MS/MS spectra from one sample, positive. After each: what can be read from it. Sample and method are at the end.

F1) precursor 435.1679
83.0500 [2] 117.0104 [7] 135.0204 [3] [C4H8O3P+] 147.0202 [7] [C5H8O3P+] 159.0211 [4] [C6H8O3P+] 165.0302 [25] 183.0411 [31] 198.9913 [2] 210.9940 [1] 215.0808 [2] 229.0019 [63] [C5H11O6P2+] 361.0952 [3] [C15H23O6P2+ loss of C4H10O] 379.1066 [13] [C15H25O7P2+ loss of C4H8] 417.1580 [4] [C19H31O6P2+ loss of H2O] 435.1689 [100] [precursor]
What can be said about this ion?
C19H33O7P2+; most likely C19H32O7P2 as [M+H]+. No structure assigned. Likely class: Benzene and substituted derivatives. (p = 0.95). Observed at 116 s.
Candidates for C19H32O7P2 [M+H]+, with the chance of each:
- CC(C)(C)c1ccc(OP2OCC(CO)(COP(O)O)CO2)c(C(C)(C)C)c1 (in silico) (20%)
- something else (80%)

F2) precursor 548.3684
104.1073 [4] [C5H14NO+] 119.0855 [10] [C9H11+] 124.9996 [1] 133.0648 [2] [C9H9O+] 184.0731 [16] [C5H15NO4P+] 263.1272 [3] [C15H19O4+] 307.1176 [1] 397.1996 [3] 411.1798 [1] 474.2672 [3] 489.2373 [3] 530.3592 [6] [C28H53NO6P+ loss of H2O] 531.2734 [29] 533.3395 [6] 546.6188 [1] 548.3694 [100] [precursor]
Identity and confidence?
Lipid: LPC 20:2 (C28H54NO7P, [M+H]+). Observed at 122 s.

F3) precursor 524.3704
86.0979 [3] 125.0000 [5] [C2H6O4P+] 184.0735 [100] [C5H15NO4P+] 506.3600 [11] [C26H53NO6P+ loss of H2O] 522.3536 [3] 522.6909 [2] 524.3693 [83] [precursor]
Which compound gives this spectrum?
The ion is C26H55NO7P+. Likely class: Glycerophospholipids. (p = 1.00). Observed at 135 s.

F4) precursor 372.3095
55.0569 [2] 67.0558 [10] 69.0710 [3] 79.0543 [2] 81.0706 [12] [C6H9+] 83.0868 [4] 95.0863 [12] [C7H11+] 97.1011 [3] 107.0869 [2] 109.1013 [7] [C8H13+] 119.0854 [6] [C9H11+] 121.1015 [8] [C9H13+] 123.1168 [6] [C9H15+] 133.1002 [9] [C10H13+] 135.1170 [5] [C10H15+] 137.1312 [4] 147.1171 [6] [C11H15+] 149.1328 [7] [C11H17+] 151.0965 [23] [C6H15O4+] 151.1467 [6] 155.1430 [3] 161.1308 [10] 163.1483 [7] [C12H19+] 165.1640 [5] [C12H21+] 175.1472 [9] [C13H19+ loss of C8H23NO4] 179.1793 [4] 189.1635 [2] 203.1796 [2] 245.2260 [55] [C18H29+ loss of C3H13NO4] 263.2356 [100] [C18H31O+ loss of C3H11NO3] 265.2524 [2] 333.2998 [18] [C19H41O4+ loss of C2HN] 337.2726 [82] [C21H37O3+ loss of H2O + NH3] 350.3260 [13] 355.2834 [43] [C21H39O4+ loss of NH3] 372.3108 [19] [precursor]
Best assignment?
The ion is C21H42NO4+. Likely class: Fatty Acyls. (p = 1.00). Observed at 136 s.

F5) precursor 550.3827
124.9991 [2] 184.0727 [61] [C5H15NO4P+] 327.2007 [3] 328.2043 [3] 506.3597 [2] 524.4240 [1] 532.3740 [4] [C28H55NO6P+ loss of H2O] 533.2823 [3] 541.4477 [17] 550.3853 [100] [precursor]
Best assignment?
The ion is C28H57NO7P+. Likely class: Glycerophospholipids. (p = 1.00). Observed at 143 s.

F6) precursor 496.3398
86.0971 [1] [C5H12N+] 104.1068 [4] [C5H14NO+] 124.9989 [2] [C2H6O4P+] 177.1099 [1] 184.0728 [26] [C5H15NO4P+] 251.0467 [1] 283.1752 [4] 294.3084 [1] 307.1094 [1] 313.2739 [1] [C19H37O3+ loss of C5H14NO4P] 324.3223 [2] 355.3192 [10] [C22H43O3+ loss of C2H8NO4P] 363.1713 [4] 383.3283 [2] 383.3548 [1] 391.2779 [1] 414.2720 [2] 419.2397 [4] 435.2856 [1] 448.3198 [1] 461.4196 [1] 466.3236 [4] 475.2974 [4] 478.3307 [9] [C24H49NO6P+ loss of H2O] 492.3222 [1] 492.3446 [1] 492.3971 [2] 496.3376 [100] [precursor]
What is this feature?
The ion is C24H51NO7P+. Likely class: Glycerophospholipids. (p = 1.00). Observed at 178 s.

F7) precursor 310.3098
55.0564 [3] 57.0718 [2] 69.0715 [4] 71.0863 [1] [C5H11+] 81.0708 [2] [C6H9+] 83.0866 [3] 93.0704 [1] [C7H9+] 95.0865 [1] [C7H11+] 97.1026 [2] 100.0754 [1] [C5H10NO+] 101.0608 [2] 107.0846 [1] [C8H11+] 109.1009 [1] [C8H13+] 121.1007 [3] [C9H13+ loss of C11H27NO] 123.1186 [1] 125.0952 [2] [C8H13O+ loss of C12H27N] 128.1060 [2] 135.1166 [4] [C10H15+ loss of C10H25NO] 137.1324 [1] [C10H17+ loss of C10H23NO] 139.1136 [1] 142.1225 [1] [C8H16NO+ loss of C12H24] 149.1319 [3] [C11H17+ loss of C9H23NO] 153.1250 [1] 163.1477 [2] [C12H19+ loss of C8H21NO] 170.1547 [1] [C10H20NO+ loss of C10H20] 177.1627 [1] 198.1842 [1] [C12H24NO+ loss of C8H16] 212.2003 [1] [C13H26NO+ loss of C7H14] 219.2107 [1] 226.2141 [1] 240.2328 [1] [C15H30NO+ loss of C5H10] 268.2986 [1] [C18H38N+ loss of C2H2O] 275.2724 [11] [C20H35+ loss of H2O + NH3] 293.1801 [6] 293.2829 [13] [C20H37O+ loss of NH3] 310.3093 [100] [precursor]
Annotation?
The ion is C20H40NO+. (p = 1.00). Observed at 217 s.

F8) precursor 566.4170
86.0987 [1] 104.1071 [3] [C5H14NO+] 125.0007 [1] 184.0724 [20] [C5H15NO4P+] 383.3382 [1] 421.3582 [1] 449.3611 [1] 457.2798 [1] 473.3651 [1] 474.2972 [2] 477.3439 [1] 495.3744 [1] 512.3940 [3] 512.4158 [1] 517.2961 [2] 517.3483 [37] 517.3875 [2] 548.4077 [7] [C29H59NO6P+ loss of H2O] 564.6032 [2] 566.4161 [100] [precursor]
Identity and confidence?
Lipid: LPC 21:0 (C29H60NO7P, [M+H]+). Observed at 232 s.

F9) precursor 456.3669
57.0719 [3] 69.0714 [3] 71.0874 [3] 83.0863 [3] 97.1016 [3] 123.1162 [4] 125.1323 [3] 127.0757 [5] [C7H11O2+] 135.1168 [4] 141.0915 [2] 149.1318 [4] 151.0730 [3] 161.1322 [3] 163.1470 [3] 165.0907 [3] 175.1472 [3] 177.1638 [3] 189.1606 [3] 289.2883 [3] 313.1992 [3] 315.3033 [17] [C23H39+ loss of C3H11NO5] 317.3224 [6] 333.3151 [42] [C23H41O+ loss of C3H9NO4] 335.3310 [9] [C23H43O+ loss of C3H7NO4] 343.2986 [6] [C24H39O+ loss of C2H11NO4] 351.3248 [57] [C23H43O2+ loss of C3H7NO3] 361.3099 [15] [C24H41O2+ loss of C2H9NO3] 377.3396 [6] [C25H45O2+ loss of CH5NO3] 379.3160 [6] 395.3541 [10] [C25H47O3+ loss of CH3NO2] 413.2637 [21] 415.2727 [6] 421.3307 [8] [C26H45O4+ loss of H2O + NH3] 439.3410 [100] [C26H47O5+ loss of NH3] 449.3388 [14] 456.3691 [42] [precursor]
What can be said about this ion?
The ion is C26H50NO5+. (p = 0.99). Observed at 239 s.

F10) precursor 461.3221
71.0622 [2] 225.2037 [1] 235.1288 [1] 315.3016 [3] 333.3138 [2] 351.3233 [4] 361.3244 [1] 379.3208 [3] [C24H43O3+ loss of C2H3NaO2] 398.2938 [1] 417.3343 [31] [C25H46NaO3+ loss of CO2] 417.3626 [1] 421.3244 [1] 439.2718 [2] 439.3409 [14] 439.4026 [1] 443.3976 [1] 461.3220 [100] [precursor]
Annotation?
C26H46NaO5+; most likely C26H46O5 as [M+Na]+. No structure assigned. Another ion of the same compound would help confirm this. (p = 0.92). Observed at 241 s.

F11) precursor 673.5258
124.9985 [2] 184.0725 [74] [C5H15NO4P+] 334.2408 [7] 338.3427 [2] 352.2504 [7] 436.3140 [2] 523.4566 [2] 541.4623 [3] 558.4490 [4] 559.4702 [11] 576.4648 [8] 673.5256 [100] [precursor]
What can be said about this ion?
sphingomyelin; SM 32:2;O2; C37H73N2O6P; [M+H]+. Observed at 273 s.

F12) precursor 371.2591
119.0845 [8] 131.0848 [7] [C10H11+] 133.1015 [6] [C10H13+] 135.1165 [4] 143.0858 [5] [C11H11+] 145.1011 [8] [C11H13+] 147.1158 [11] 155.0874 [4] 157.1001 [6] 159.1162 [17] [C12H15+] 161.1309 [6] 171.1186 [6] 173.1330 [5] [C13H17+ loss of C11H18O3] 175.1120 [4] [C12H15O+ loss of C12H20O2] 183.1153 [4] 185.1312 [5] 197.1290 [5] 211.1454 [10] 225.1614 [4] 239.1811 [11] 253.1951 [30] [C19H25+ loss of C5H10O3] 254.2037 [21] [C19H26+•] 257.1506 [3] 271.2043 [15] [C19H27O+ loss of C5H8O2] 279.1717 [5] 293.2272 [5] [C22H29+ loss of C2H6O3] 307.2411 [17] [C23H31+ loss of CH2O2 + H2O] 311.2031 [5] 311.2329 [6] 317.2224 [4] 325.2511 [5] [C23H33O+ loss of CH2O2] 326.3447 [5] 335.2376 [13] [C24H31O+ loss of 2 H2O] 341.2516 [9] 353.2474 [91] [C24H33O2+ loss of H2O] 371.2576 [100] [precursor]
Best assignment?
The ion is C24H35O3+. Likely class: Steroids and steroid derivatives. (p = 1.00). Observed at 290 s.

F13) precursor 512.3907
125.0595 [18] [C7H9O2+] 141.0535 [8] 155.0700 [3] 161.0955 [2] 165.0541 [3] 177.0907 [3] 323.3286 [3] 327.2007 [7] 333.3115 [3] 335.3289 [14] 347.3297 [3] 351.3235 [4] 357.3160 [5] 361.3481 [3] 363.3237 [3] 371.3284 [5] 373.3101 [4] 373.3461 [13] [C26H45O+ loss of C3H9NO5] 375.3241 [42] [C25H43O2+ loss of C4H11NO4] 379.3553 [16] [C25H47O2+ loss of C4H7NO4] 381.3353 [5] [C24H45O3+ loss of C5H9NO3] 389.3387 [16] 391.3539 [31] 399.3235 [8] [C27H43O2+ loss of C2H11NO4] 407.3500 [71] [C26H47O3+ loss of C3H7NO3] 409.3302 [6] [C25H45O4+ loss of C4H9NO2] 417.3353 [27] [C27H45O3+ loss of C2H9NO3] 421.3658 [18] [C27H49O3+ loss of C2H5NO3] 431.3500 [3] 433.3639 [3] 435.3447 [100] [C27H47O4+ loss of C2H7NO2] 449.3607 [27] [C28H49O4+ loss of CH5NO2] 467.3725 [3] 477.3533 [5] 495.3661 [27] [C29H51O6+ loss of NH3] 512.3940 [95] [precursor]
What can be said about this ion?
C29H54NO6+; most likely C29H50O6 as [M+NH4]+. No structure assigned. (p = 0.95). Observed at 293 s.

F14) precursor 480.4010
88.1127 [5] 89.1157 [2] 125.0591 [8] [C7H9O2+] 127.0386 [4] 137.0589 [6] [C8H9O2+] 167.0695 [10] [C9H11O3+] 174.1481 [3] 277.2146 [2] 319.3352 [3] 337.3457 [9] [C23H45O+ loss of C6H9NO3] 385.3454 [9] [C27H45O+ loss of C2H9NO3] 399.3617 [6] [C28H47O+ loss of CH7NO3] 402.3355 [42] [C26H44NO2+ loss of C3H10O2] 403.3550 [33] [C27H47O2+ loss of C2H7NO2] 417.3713 [10] [C28H49O2+ loss of CH5NO2] 420.3491 [2] 427.3562 [9] [C29H47O2+ loss of 2 H2O + NH3] 445.3657 [76] [C29H49O3+ loss of H2O + NH3] 463.3765 [100] [C29H51O4+ loss of NH3] 480.4024 [80] [precursor]
Which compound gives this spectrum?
The ion is C29H54NO4+. (p = 0.99). Observed at 297 s.

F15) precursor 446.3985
69.0721 [2] 83.0864 [2] 95.0823 [2] 98.1139 [2] 137.0581 [3] 139.0760 [12] [C8H11O2+] 140.0775 [3] 149.1335 [3] 163.1109 [5] [C11H15O+] 163.1476 [3] 164.1064 [4] 165.0549 [3] 165.0888 [8] 175.1127 [3] 177.1626 [3] 193.0872 [6] 194.0879 [2] 202.1230 [3] 203.1084 [5] 203.1342 [8] 204.1105 [3] 221.1198 [3] 231.1353 [3] 289.2880 [10] [C21H37+ loss of C8H15NO2] 301.1464 [6] 305.2167 [3] 307.2992 [16] [C21H39O+ loss of C8H13NO] 308.3033 [13] 399.3567 [4] 413.2682 [57] 417.3594 [3] 417.3753 [6] [C28H49O2+ loss of CH3N] 418.3739 [5] 427.3514 [6] 427.3773 [5] 428.3868 [100] [C29H50NO+ loss of H2O]
Best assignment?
The ion is C29H52NO2+. (p = 0.93). Observed at 305 s.

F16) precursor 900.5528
623.5018 [67] 673.5144 [22] 800.5790 [4] [C44H83NO9P+ loss of C3O4] 822.5027 [34] 822.5619 [7] 842.5808 [3] 858.5731 [100] 883.5308 [11] [C47H80O13P+ loss of NH3]
Best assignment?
Precursor ion composition C47H83NO13P+; no structure assigned. Observed at 309 s.

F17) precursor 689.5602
119.0846 [3] 184.0726 [53] [C5H15NO4P+] 385.2903 [4] 519.3590 [2] 533.3417 [2] 621.3459 [35] 653.4385 [100] 670.4680 [30] 689.5569 [99] [precursor]
What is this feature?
Fragments are those of a sphingomyelin. Mass fits SM 33:1;O2, C38H77N2O6P, as [M+H]+. Observed at 326 s.

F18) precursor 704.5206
184.0728 [92] [C5H15NO4P+] 701.5571 [100] 704.5200 [65] [precursor]
Annotation?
phosphatidylcholine; PC 30:1; C38H74NO8P; [M+H]+. Observed at 326 s.

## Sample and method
Source: Mus musculus
Study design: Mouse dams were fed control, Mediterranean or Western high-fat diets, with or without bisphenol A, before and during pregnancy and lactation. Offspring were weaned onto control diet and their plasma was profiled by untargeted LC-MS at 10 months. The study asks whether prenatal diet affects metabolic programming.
Treatment: maternal control diet, no BPA
Time: 10 months
Material: plasma
Data set: Metabolomics Workbench ST000670 - GNPS - Exposure to high fat diets and bisphenol
Keywords: Metabolomics Workbench, ST000670, MS analysis
Repository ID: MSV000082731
